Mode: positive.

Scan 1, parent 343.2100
67.055,26.9 [C5H7+]
81.070,26.5 [C6H9+]
89.060,21.8 [C4H9O2+]
93.070,24.2 [C7H9+]
95.085,59.7 [C7H11+]
97.101,23.2 [C7H13+]
107.085,31.0 [C8H11+]
109.101,100.0 [C8H13+]
125.096,42.0 [C8H13O+]
133.101,62.3 [C10H13+]
151.112,48.7 [C10H15O+]
155.107,35.8 [C9H15O2+]
189.112,31.3 [C9H17O4+]
227.128,32.0 [C12H19O4+]
Assignment: Ion C18H31O6+, likely [M+H]+ of C18H30O6; structure open. Confidence 0.92. RT = 240 s

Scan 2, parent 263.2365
57.070,28.5 [C4H9+]
67.054,49.2 [C5H7+]
81.070,69.6 [C6H9+]
87.044,93.9
93.070,39.5 [C7H9+]
95.086,97.9 [C7H11+]
109.101,57.9 [C8H13+]
119.086,29.0 [C9H11+]
121.101,37.0 [C9H13+]
133.101,31.7 [C10H13+]
147.117,33.0 [C11H15+]
161.133,29.8 [C12H17+]
245.226,68.5 [C18H29+ (loss of H2O)]
263.237,100.0 [C18H31O+ precursor]
Assignment: Composition C18H31O+; not identified further. Class: Fatty Acyls. Confidence 1.00. RT = 249 s

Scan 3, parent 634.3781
55.055,10.5 [C4H7+]
83.086,12.7 [C6H11+]
97.101,51.7 [C7H13+]
107.085,18.4 [C8H11+]
125.096,81.3 [C8H13O+]
135.080,11.8 [C9H11O+]
153.091,16.8 [C9H13O2+]
171.102,13.0 [C9H15O3+]
189.112,45.6 [C9H17O4+]
203.128,15.4 [C10H19O4+]
227.128,100.0 [C12H19O4+]
397.222,35.6 [C21H33O7+]
415.232,20.1 [C21H35O8+]
429.248,42.9 [C22H37O8+]
Assignment: Ion C31H56NO12+, likely [M+NH4]+ of C31H52O12; structure open. Confidence 0.99. RT = 255 s

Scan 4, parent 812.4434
95.085,57.8 [C7H11+]
109.101,45.5 [C8H13+]
121.101,37.3 [C9H13+]
123.117,30.0 [C9H15+]
135.117,29.1 [C10H15+]
141.018,43.6 [C6H5O4+]
149.133,43.4 [C11H17+]
189.164,47.7 [C14H21+]
191.179,100.0 [C14H23+]
201.164,72.6 [C15H21+]
203.179,80.9 [C15H23+]
205.195,80.3 [C15H25+]
247.169,39.8 [C16H23O2+]
439.357,87.4 [C30H47O2+]
Assignment: Ion C41H66NO15+, likely [M+NH4]+ of C41H62O15; structure open. Class: Prenol lipids. Confidence 0.94. RT = 238 s.
Chance of each structure for C41H62O15 [M+NH4]+: Betavulgaroside IV, CC1(C)CCC2(C(=O)O)CCC3(C)C(=CCC4C5(C)CCC(OC6OC(C(=O)O)C(O)C(OC(OCC(=O)O)C(O)C(=O)O)C6O)C(C)(C)C5CCC43C)C2C1 0.43 | CC1C(OC2OC(C(=O)O)C(O)C(O)C2OC2OC(C(=O)O)C(O)C(O)C2O)CCC2(C)C1CCC1(C)C2CC=C2C3CC(C)(C(=O)O)CCC3(C)CCC21C 0.07 | none of these 0.50

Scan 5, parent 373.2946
57.070,45.8 [C4H9+]
69.070,56.0 [C5H9+]
71.086,47.4 [C5H11+]
73.029,52.3 [C3H5O2+]
81.070,91.5 [C6H9+]
83.086,65.1 [C6H11+]
89.060,89.8
93.070,46.5 [C7H9+]
95.085,100.0 [C7H11+]
97.101,50.8 [C7H13+]
107.085,46.5 [C8H11+]
109.101,65.8 [C8H13+]
133.086,57.9
373.294,51.1 [C21H41O5+ precursor]
Assignment: Composition C21H41O5+; not identified further. Confidence 1.00. RT = 230 s

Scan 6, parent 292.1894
67.055,27.5 [C5H7+]
71.086,27.6 [C5H11+]
81.070,35.5 [C6H9+]
93.070,23.0 [C7H9+]
95.049,29.3 [C6H7O+]
95.085,32.1 [C7H11+]
107.085,25.1 [C8H11+]
109.101,22.8 [C8H13+]
122.096,28.4 [C8H12N+]
149.096,22.6 [C10H13O+]
151.112,30.6 [C10H15O+]
178.086,29.9 [C10H12NO2+]
274.180,41.4 [C17H24NO2+ (loss of H2O)]
292.192,100.0 [C17H26NO3+ precursor]
Assignment: Tentative composition C17H26NO3+. Confidence 0.80. RT = 247 s

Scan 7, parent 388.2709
59.050,33.3 [C3H7O+]
67.054,7.6 [C5H7+]
81.070,11.3 [C6H9+]
83.086,8.3 [C6H11+]
89.060,34.1 [C4H9O2+]
91.054,16.2 [C7H7+]
93.070,100.0 [C7H9+]
95.049,8.7 [C6H7O+]
95.086,10.8 [C7H11+]
97.101,9.1 [C7H13+]
99.080,12.1 [C6H11O+]
111.080,23.0 [C7H11O+]
125.096,11.5 [C8H13O+]
133.086,19.3 [C6H13O3+]
Assignment: Tentative composition C20H38NO6+. Another ion of the same compound would help confirm this. Confidence 0.74. RT = 235 s

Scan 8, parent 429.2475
55.055,17.1 [C4H7+]
67.055,11.5 [C5H7+]
83.086,20.8 [C6H11+]
93.070,14.1 [C7H9+]
97.101,70.6 [C7H13+]
99.044,15.0 [C5H7O2+]
107.085,27.6 [C8H11+]
125.096,100.0 [C8H13O+]
135.080,17.3 [C9H11O+]
153.091,15.6 [C9H13O2+]
189.112,30.7 [C9H17O4+]
203.128,21.9 [C10H19O4+]
227.128,30.6 [C12H19O4+]
429.247,29.9 [C22H37O8+ precursor]
Assignment: Composition C22H37O8+; not identified further. Confidence 1.00. RT = 221 s

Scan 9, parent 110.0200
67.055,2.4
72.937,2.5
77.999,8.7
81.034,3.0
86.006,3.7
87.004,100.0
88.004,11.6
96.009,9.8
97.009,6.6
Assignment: Not annotated. RT = 257 s

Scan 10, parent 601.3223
81.070,24.6 [C6H9+]
95.085,23.5 [C7H11+]
97.101,40.5 [C7H13+]
107.085,14.6 [C8H11+]
123.080,65.0 [C8H11O+]
125.096,59.0 [C8H13O+]
141.091,16.5 [C8H13O2+]
153.091,31.7 [C9H13O2+]
171.102,14.3 [C9H15O3+]
187.096,17.3 [C9H15O4+]
189.112,53.5 [C9H17O4+]
227.128,100.0 [C12H19O4+]
397.222,24.2 [C21H33O7+]
413.217,40.8 [C21H33O8+]
Assignment: Ion C30H49O12+, likely [M+H]+ of C30H48O12; structure open. Confidence 0.93. RT = 225 s

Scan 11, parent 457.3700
81.070,31.4 [C6H9+]
93.070,32.2 [C7H9+]
95.085,79.4 [C7H11+]
107.085,46.3 [C8H11+]
109.101,50.1 [C8H13+]
121.101,41.7 [C9H13+]
133.101,25.2 [C10H13+]
135.117,32.1 [C10H15+]
149.132,28.0 [C11H17+]
163.148,62.5 [C12H19+]
189.164,32.6 [C14H21+]
191.179,47.8 [C14H23+]
203.179,63.7 [C15H23+]
411.362,100.0 [C29H47O+ (loss of CH2O2)]
Assignment: Ion C30H49O3+, likely [M+H]+ of C30H48O3; structure open. Class: Prenol lipids. Confidence 0.95. RT = 251 s.
Chance of each structure for C30H48O3 [M+H]+: Oleanolic acid, CC1(C)CCC2(C(=O)O)CCC3(C)C(=CCC4C5(C)CCC(O)C(C)(C)C5CCC43C)C2C1 0.30 | Ursolic acid, CC1CCC2(C(=O)O)CCC3(C)C(=CCC4C5(C)CCC(O)C(C)(C)C5CCC43C)C2C1C 0.15 | CC(C)=C1CCC2(C(=O)O)CCC3(C)C(CCC4C5(C)CCC(O)C(C)(C)C5CCC43C)C12 0.08 | 28-oxoallobetulin, CC1(C)CCC23CCC4(C)C(CCC5C6(C)CCC(O)C(C)(C)C6CCC54C)C2C1OC3=O 0.04 | Maprounic acid, CC1(C)CCC2(C(=O)O)CC=C3C(C)(CCC4C3(C)CCC3C(C)(C)C(O)CCC43C)C2C1 0.03 | none of these 0.40

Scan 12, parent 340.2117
57.070,44.3 [C4H9+]
85.065,77.8 [C5H9O+]
93.070,13.8 [C7H9+]
153.091,18.4 [C9H13O2+]
179.070,19.2 [C10H11O3+]
195.102,14.3 [C11H15O3+]
207.102,10.5 [C12H15O3+]
219.138,13.4 [C14H19O2+]
221.117,100.0 [C13H17O3+]
259.169,41.8 [C17H23O2+ (loss of CH7NO3)]
277.180,10.2 [C17H25O3+ (loss of CH5NO2)]
287.164,97.4 [C18H23O3+ (loss of 2 H2O + NH3)]
305.174,68.1 [C18H25O4+ (loss of H2O + NH3)]
323.185,55.8 [C18H27O5+ (loss of NH3)]
Assignment: Ion C18H30NO5+, likely [M+NH4]+ of C18H26O5; structure open. Confidence 0.98. RT = 232 s

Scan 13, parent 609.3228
81.070,20.0 [C6H9+]
83.086,17.0 [C6H11+]
93.070,14.9 [C7H9+]
95.086,15.2 [C7H11+]
97.101,17.7 [C7H13+]
107.086,19.1 [C8H11+]
109.101,15.2 [C8H13+]
125.096,26.6 [C8H13O+]
209.115,41.1 [C10H18NaO3+]
227.127,24.2 [C12H19O4+]
421.219,21.1 [C21H34NaO7+]
423.198,15.2 [C20H32NaO8+]
435.235,15.6 [C22H36NaO7+]
609.323,100.0 [C30H50NaO11+ precursor]
Assignment: Ion C30H50NaO11+, likely [M+Na]+ of C30H50O11; structure open. Class: Glycerolipids. Another ion of the same compound would help confirm this. Confidence 0.92. RT = 240 s

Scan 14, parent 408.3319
69.070,41.3 [C5H9+]
81.070,81.2 [C6H9+]
83.086,47.4 [C6H11+]
84.081,62.3
95.085,100.0 [C7H11+]
97.101,67.0 [C7H13+]
99.044,58.4 [C5H7O2+]
107.085,46.9 [C8H11+]
109.101,70.7 [C8H13+]
121.101,47.6 [C9H13+]
125.096,49.5 [C8H13O+]
133.101,43.1 [C10H13+]
355.284,95.5 [C21H39O4+ (loss of 2 H2O + NH3)]
373.294,45.1 [C21H41O5+ (loss of H2O + NH3)]
Assignment: Composition C21H46NO6+; not identified further. Confidence 0.97. RT = 230 s

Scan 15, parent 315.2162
67.055,41.3 [C5H7+]
81.070,66.0 [C6H9+]
93.070,35.7 [C7H9+]
95.085,100.0 [C7H11+]
107.085,31.2 [C8H11+]
109.101,51.4 [C8H13+]
113.096,42.3 [C7H13O+]
121.101,69.4 [C9H13+]
135.117,38.7 [C10H15+]
139.112,36.8 [C9H15O+]
149.060,47.3 [C9H9O2+]
251.200,50.2 [C16H27O2+ (loss of CH2O2 + H2O)]
297.205,34.3 [C17H29O4+ (loss of H2O)]
315.216,51.6 [C17H31O5+ precursor]
Assignment: Composition C17H31O5+; not identified further. Confidence 1.00. RT = 219 s

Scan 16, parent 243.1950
59.050,37.9 [C3H7O+]
69.070,19.7 [C5H9+]
71.086,83.0 [C5H11+]
81.070,37.4 [C6H9+]
83.086,25.6 [C6H11+]
95.086,48.5 [C7H11+]
97.101,25.7 [C7H13+]
99.080,100.0 [C6H11O+]
107.085,16.1 [C8H11+]
109.101,37.9 [C8H13+]
119.086,17.8 [C9H11+]
123.117,26.6 [C9H15+]
133.101,16.5 [C10H13+]
189.164,36.4 [C14H21+ (loss of 3 H2O)]
Assignment: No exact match. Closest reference: FA 18:1;O2 ([M+H-H2O]+ 297.2424), shifted by -54.0470 (-C4H6). Ion formula C14H27O3+. Treat the relationship as a lead only. RT = 239 s

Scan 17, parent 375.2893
57.070,28.5 [C4H9+]
81.070,45.0 [C6H9+]
83.086,48.2 [C6H11+]
93.070,34.4 [C7H9+]
95.086,52.8 [C7H11+]
107.085,30.3 [C8H11+]
109.101,38.1 [C8H13+]
111.080,25.5 [C7H11O+]
121.101,30.2 [C9H13+]
125.096,35.7 [C8H13O+]
133.101,26.4 [C10H13+]
135.117,29.3 [C10H15+]
149.132,25.1 [C11H17+]
357.279,100.0 [C24H37O2+ (loss of H2O)]
Assignment: Composition C24H39O3+; not identified further. Confidence 1.00. RT = 237 s

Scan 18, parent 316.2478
57.070,37.1 [C4H9+]
69.070,47.9 [C5H9+]
71.086,38.5 [C5H11+]
81.070,62.6 [C6H9+]
83.086,54.1 [C6H11+]
95.086,95.4 [C7H11+]
97.101,73.3 [C7H13+]
107.085,37.4 [C8H11+]
109.101,45.0 [C8H13+]
123.080,46.4 [C8H11O+]
125.096,74.6 [C8H13O+]
141.091,50.6 [C8H13O2+]
163.075,55.9 [C10H11O2+]
281.210,100.0 [C17H29O3+ (loss of H2O + NH3)]
Assignment: Composition C17H34NO4+; not identified further. Confidence 1.00. RT = 237 s

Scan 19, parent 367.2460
71.086,7.7 [C5H11+]
81.070,12.0 [C6H9+]
93.070,7.8 [C7H9+]
95.086,13.4 [C7H11+]
97.065,7.4 [C6H9O+]
99.044,8.7 [C5H7O2+]
99.080,8.6 [C6H11O+]
107.086,10.5 [C8H11+]
109.101,13.2 [C8H13+]
119.085,10.0 [C9H11+]
121.101,11.1 [C9H13+]
125.096,8.4 [C8H13O+]
133.101,9.2 [C10H13+]
367.246,100.0 [C21H35O5+ precursor]
Assignment: Tentative composition C21H35O5+. Confidence 0.79. RT = 246 s

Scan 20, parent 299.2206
67.055,8.2 [C5H7+]
71.086,16.6 [C5H11+]
81.070,7.2 [C6H9+]
89.060,6.2
93.070,6.6 [C7H9+]
95.049,5.6 [C6H7O+]
95.085,12.2 [C7H11+]
99.080,14.3 [C6H11O+]
109.101,9.4 [C8H13+]
137.096,8.4 [C9H13O+]
151.112,21.4 [C10H15O+]
263.200,50.3 [C17H27O2+ (loss of 2 H2O)]
281.211,100.0 [C17H29O3+ (loss of H2O)]
282.214,8.8
Assignment: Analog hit: FA 18:2;O | [M+H]+ | delta +1.9793 | +O -CH2. Ion C17H31O4+, neutral C17H30O4. Treat the relationship as a lead only. RT = 236 s

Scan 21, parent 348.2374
55.055,7.3 [C4H7+]
81.070,6.0 [C6H9+]
83.086,11.8 [C6H11+]
95.086,5.9 [C7H11+]
97.101,29.1 [C7H13+]
107.086,10.9 [C8H11+]
125.096,60.3 [C8H13O+]
143.107,12.7 [C8H15O2+]
149.060,6.4 [C9H9O2+]
153.091,6.4 [C9H13O2+]
165.055,6.3 [C9H9O3+]
171.102,20.6 [C9H15O3+]
189.112,100.0 [C9H17O4+]
313.201,12.9 [C17H29O5+ (loss of H2O + NH3)]
Assignment: Ion C17H34NO6+, likely [M+NH4]+ of C17H30O6; structure open. Class: Fatty Acyls. Confidence 0.94. RT = 210 s

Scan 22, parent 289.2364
67.055,36.3 [C5H7+]
69.070,42.7 [C5H9+]
81.070,78.3 [C6H9+]
83.086,38.8 [C6H11+]
95.086,100.0 [C7H11+]
109.101,77.0 [C8H13+]
119.085,55.3 [C9H11+]
121.101,39.1 [C9H13+]
123.117,34.2 [C9H15+]
133.101,47.7 [C10H13+]
137.096,78.7 [C9H13O+]
203.179,53.5 [C15H23+ (loss of CH10O4)]
211.206,73.5 [C14H27O+ (loss of C2H6O3)]
221.190,38.8 [C15H25O+ (loss of CH8O3)]
Assignment: Ion C16H33O4+, likely [M+H]+ of C16H32O4; structure open. Confidence 0.94. RT = 249 s

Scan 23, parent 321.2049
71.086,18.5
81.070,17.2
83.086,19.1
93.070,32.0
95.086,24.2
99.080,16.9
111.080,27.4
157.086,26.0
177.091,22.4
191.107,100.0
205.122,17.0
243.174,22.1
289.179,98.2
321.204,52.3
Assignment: No confident match or formula. RT = 248 s

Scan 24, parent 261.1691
57.070,20.0 [C4H9+]
61.029,15.2 [C2H5O2+]
71.013,16.2 [C3H3O2+]
89.023,50.9 [C3H5O3+]
103.039,100.0 [C4H7O3+]
145.086,10.3 [C7H13O3+]
159.102,2.9
Assignment: Ion C13H25O5+, likely [M+H]+ of C13H24O5; structure open. Confidence 0.83. RT = 254 s

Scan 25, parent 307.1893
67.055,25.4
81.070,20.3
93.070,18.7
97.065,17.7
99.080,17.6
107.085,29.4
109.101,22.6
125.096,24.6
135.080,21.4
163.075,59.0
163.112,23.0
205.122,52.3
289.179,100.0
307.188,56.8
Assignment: Not annotated. RT = 212 s

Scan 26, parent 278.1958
57.070,15.1 [C4H9+]
61.029,8.5 [C2H5O2+]
67.055,4.6 [C5H7+]
71.013,7.9 [C3H3O2+]
81.070,7.9 [C6H9+]
89.023,49.4 [C3H5O3+]
93.070,5.8 [C7H9+]
95.085,7.1 [C7H11+]
103.039,100.0 [C4H7O3+]
107.086,5.7 [C8H11+]
109.101,3.7
121.101,4.0
145.086,23.8 [C7H13O3+]
159.102,8.8 [C8H15O3+]
Assignment: Ion C13H28NO5+, likely [M+NH4]+ of C13H24O5; structure open. Confidence 0.90. RT = 255 s

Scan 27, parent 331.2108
55.055,9.5 [C4H7+]
67.055,6.2 [C5H7+]
81.070,7.5 [C6H9+]
83.086,14.2 [C6H11+]
97.101,48.0 [C7H13+]
107.085,13.4 [C8H11+]
125.096,83.5 [C8H13O+]
126.099,4.6
135.080,6.1 [C9H11O+]
143.107,13.1 [C8H15O2+]
153.091,8.3 [C9H13O2+]
171.101,21.0 [C9H15O3+]
189.112,100.0 [C9H17O4+]
190.115,5.8
Assignment: Ion C17H31O6+, likely [M+H]+ of C17H30O6; structure open. Confidence 0.98. RT = 210 s.
Chance of each structure for C17H30O6 [M+H]+: O=C(O)CCCCCCCOC(=O)CCCCCCCC(=O)O (in silico) 0.10 | none of these 0.90

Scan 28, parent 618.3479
81.070,16.9 [C6H9+]
95.085,15.8 [C7H11+]
97.101,29.6 [C7H13+]
123.080,52.9 [C8H11O+]
125.096,49.6 [C8H13O+]
141.091,13.5 [C8H13O2+]
153.091,22.3 [C9H13O2+]
171.102,12.2 [C9H15O3+]
187.096,14.9 [C9H15O4+]
189.112,42.4 [C9H17O4+]
227.128,100.0 [C12H19O4+]
397.222,21.0 [C21H33O7+]
413.217,38.4 [C21H33O8+]
583.312,15.8 [C30H47O11+ (loss of H2O + NH3)]
Assignment: Composition C30H52NO12+; not identified further. Another ion of the same compound would help confirm this. Confidence 0.90. RT = 225 s

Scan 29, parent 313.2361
67.055,40.7 [C5H7+]
71.086,27.7 [C5H11+]
81.070,58.8 [C6H9+]
83.086,29.4 [C6H11+]
93.070,36.3 [C7H9+]
95.085,54.9 [C7H11+]
97.101,41.2 [C7H13+]
107.085,34.1 [C8H11+]
109.101,41.0 [C8H13+]
121.101,31.2 [C9H13+]
125.096,38.4 [C8H13O+]
133.101,41.9 [C10H13+]
277.216,72.8 [C18H29O2+ (loss of 2 H2O)]
295.226,100.0 [C18H31O3+ (loss of H2O)]
Assignment: Level 3: related to FA 18:2;O, with +O (+15.9949 Da). So [M+H]+ of C18H32O4. Reads as an extra oxygen (hydroxylated or oxidized form). The link is tentative. RT = 233 s

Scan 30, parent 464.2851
55.055,9.4 [C4H7+]
83.086,14.4 [C6H11+]
97.101,57.4 [C7H13+]
107.085,20.7 [C8H11+]
125.096,100.0 [C8H13O+]
135.080,16.4 [C9H11O+]
153.091,14.4 [C9H13O2+]
171.101,18.9 [C9H15O3+]
189.112,67.2 [C9H17O4+]
203.128,34.2 [C10H19O4+]
227.128,86.1 [C12H19O4+]
245.138,83.9 [C12H21O5+]
259.154,61.1 [C13H23O5+]
429.248,36.3 [C22H37O8+ (loss of H2O + NH3)]
Assignment: Ion C22H42NO9+, likely [M+NH4]+ of C22H38O9; structure open. Confidence 1.00. RT = 216 s.
Chance of each structure for C22H38O9 [M+NH4]+: COC(=O)CCCCCCCC(=O)OCC(O)COC(=O)CCCCCCCC(=O)O (in silico) 0.05 | COC(=O)CCCCCCCC(=O)OC(CO)COC(=O)CCCCCCCC(=O)O (in silico) 0.04 | COC(=O)CCCCCCCC(=O)OCC(CO)OC(=O)CCCCCCCC(=O)O (in silico) 0.04 | none of these 0.87

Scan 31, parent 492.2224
59.050,30.3 [C3H7O+]
89.060,14.3 [C4H9O2+]
95.085,4.4 [C7H11+]
104.107,4.9
105.033,33.6 [C7H5O+]
107.086,4.9 [C8H11+]
117.091,16.6 [C6H13O2+]
125.096,4.1 [C8H13O+]
149.023,37.8 [C8H5O3+]
149.060,94.2 [C9H9O2+]
163.075,100.0 [C10H11O2+]
164.079,4.0
184.073,5.4
193.086,19.4 [C11H13O3+]
Assignment: Ion C25H34NO9+, likely [M+NH4]+ of C25H30O9; structure open. Class: Benzene and substituted derivatives. Confidence 0.97. RT = 228 s

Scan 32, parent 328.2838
67.054,21.8 [C5H7+]
73.029,41.3 [C3H5O2+]
81.070,36.4 [C6H9+]
89.060,100.0
93.070,24.2 [C7H9+]
95.085,42.5 [C7H11+]
99.044,35.4 [C5H7O2+]
109.101,27.1 [C8H13+]
123.080,27.5 [C8H11O+]
133.086,47.8
142.159,33.7
186.149,72.9 [C10H20NO2+]
283.174,26.5
328.285,23.6 [C19H38NO3+ precursor]
Assignment: Composition C19H38NO3+; not identified further. Confidence 1.00. RT = 213 s

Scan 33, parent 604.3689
81.070,16.7 [C6H9+]
83.086,28.7 [C6H11+]
97.101,31.4 [C7H13+]
107.085,15.5 [C8H11+]
109.101,34.1 [C8H13+]
123.117,17.3 [C9H15+]
125.096,54.5 [C8H13O+]
189.112,44.1 [C9H17O4+]
213.112,34.8 [C11H17O4+]
227.128,100.0 [C12H19O4+]
383.207,19.4 [C20H31O7+]
397.222,15.7 [C21H33O7+]
399.238,37.6 [C21H35O7+]
569.332,16.5 [C30H49O10+ (loss of H2O + NH3)]
Assignment: Ion C30H54NO11+, likely [M+NH4]+ of C30H50O11; structure open. Class: Glycerolipids. Confidence 0.99. RT = 239 s

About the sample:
Source given for the study: environmental samples
MS platform: Q Exactive
Study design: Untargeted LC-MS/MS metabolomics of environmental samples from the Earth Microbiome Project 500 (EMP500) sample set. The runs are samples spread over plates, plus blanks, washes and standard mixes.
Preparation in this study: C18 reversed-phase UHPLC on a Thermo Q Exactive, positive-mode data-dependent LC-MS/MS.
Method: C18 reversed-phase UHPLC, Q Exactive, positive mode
Data set: EMP 500 Metabolomics
